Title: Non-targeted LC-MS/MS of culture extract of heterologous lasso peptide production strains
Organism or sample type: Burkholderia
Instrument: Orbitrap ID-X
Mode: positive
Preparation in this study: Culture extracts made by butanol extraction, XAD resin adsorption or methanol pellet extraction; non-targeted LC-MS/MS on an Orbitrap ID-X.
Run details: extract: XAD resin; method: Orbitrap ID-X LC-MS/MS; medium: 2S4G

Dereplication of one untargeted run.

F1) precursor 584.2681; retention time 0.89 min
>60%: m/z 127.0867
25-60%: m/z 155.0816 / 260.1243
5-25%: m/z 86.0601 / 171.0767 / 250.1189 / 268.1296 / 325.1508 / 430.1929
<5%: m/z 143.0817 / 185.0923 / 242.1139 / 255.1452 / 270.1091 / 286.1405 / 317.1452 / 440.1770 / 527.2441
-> C24H38N7O10+; most likely C24H37N7O10 as [M+H]+. No structure assigned. Class: Polypeptides.
Peak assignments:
86.0601 C4H8NO+
171.0767 C7H11N2O3+
185.0923 C8H13N2O3+
250.1189 C12H16N3O3+
260.1243 C10H18N3O5+
430.1929 C17H28N5O8+
440.1770 C18H26N5O8+
527.2441 C22H35N6O9+ (C2H3NO lost)

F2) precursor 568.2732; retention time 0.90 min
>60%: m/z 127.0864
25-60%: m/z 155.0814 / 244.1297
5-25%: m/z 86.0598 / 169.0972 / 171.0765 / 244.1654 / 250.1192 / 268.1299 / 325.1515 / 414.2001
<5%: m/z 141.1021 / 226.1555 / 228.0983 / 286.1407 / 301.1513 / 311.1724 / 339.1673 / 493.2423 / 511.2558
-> C24H38N7O9+; most likely C24H37N7O9 as [M+H]+. No structure assigned. Class: Polypeptides.
Peak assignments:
86.0598 C4H8NO+
141.1021 C7H13N2O+
169.0972 C8H13N2O2+
171.0765 C7H11N2O3+
228.0983 C9H14N3O4+
244.1654 C11H22N3O3+
250.1192 C12H16N3O3+
325.1515 C14H21N4O5+
339.1673 C15H23N4O5+

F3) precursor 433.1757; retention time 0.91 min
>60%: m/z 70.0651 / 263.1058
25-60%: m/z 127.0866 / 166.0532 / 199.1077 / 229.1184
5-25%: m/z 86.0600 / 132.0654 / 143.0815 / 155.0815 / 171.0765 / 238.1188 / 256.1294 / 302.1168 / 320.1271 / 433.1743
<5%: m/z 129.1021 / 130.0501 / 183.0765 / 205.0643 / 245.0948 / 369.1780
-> C17H29N4O7S+; most likely C17H28N4O7S as [M+H]+. No structure assigned.
Peak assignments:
70.0651 C4H8N+
86.0600 C4H8NO+
130.0501 C5H8NO3+
132.0654 C5H10NO3+
143.0815 C6H11N2O2+
166.0532 C5H12NO3S+
171.0765 C7H11N2O3+
183.0765 C8H11N2O3+
199.1077 C9H15N2O3+
229.1184 C10H17N2O4+
238.1188 C11H16N3O3+
256.1294 C11H18N3O4+
263.1058 C10H19N2O4S+
302.1168 C12H20N3O4S+
320.1271 C12H22N3O5S+
433.1743 C17H29N4O7S+ (precursor)

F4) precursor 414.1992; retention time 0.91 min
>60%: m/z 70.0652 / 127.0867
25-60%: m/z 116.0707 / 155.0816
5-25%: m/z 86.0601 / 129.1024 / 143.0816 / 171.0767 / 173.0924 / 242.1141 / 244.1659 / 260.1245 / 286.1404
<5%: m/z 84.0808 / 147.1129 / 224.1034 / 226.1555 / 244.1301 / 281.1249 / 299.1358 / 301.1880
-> C17H28N5O7+; most likely C17H27N5O7 as [M+H]+. No structure assigned. Class: Polypeptides.
Peak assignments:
70.0652 C4H8N+
84.0808 C5H10N+
86.0601 C4H8NO+
116.0707 C5H10NO2+
129.1024 C6H13N2O+
143.0816 C6H11N2O2+
171.0767 C7H11N2O3+
173.0924 C7H13N2O3+
242.1141 C10H16N3O4+
244.1659 C11H22N3O3+
260.1245 C10H18N3O5+
286.1404 C12H20N3O5+
Possible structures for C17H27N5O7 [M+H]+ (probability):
0.14 CC(NC(=O)CNC(=O)C1CC(O)CN1C(=O)C1CCCN1C(=O)CN)C(=O)O (in silico)
0.86 other

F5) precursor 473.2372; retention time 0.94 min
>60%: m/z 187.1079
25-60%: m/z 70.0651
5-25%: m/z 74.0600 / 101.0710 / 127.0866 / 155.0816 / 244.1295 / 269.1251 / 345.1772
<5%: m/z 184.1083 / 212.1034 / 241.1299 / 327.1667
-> C19H33N6O8+; most likely C19H32N6O8 as [M+H]+. No structure assigned. Class: Polypeptides.
Peak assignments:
70.0651 C4H8N+
74.0600 C3H8NO+
101.0710 C4H9N2O+
187.1079 C8H15N2O3+
212.1034 C9H14N3O3+
244.1295 C10H18N3O4+
269.1251 C11H17N4O4+
345.1772 C14H25N4O6+
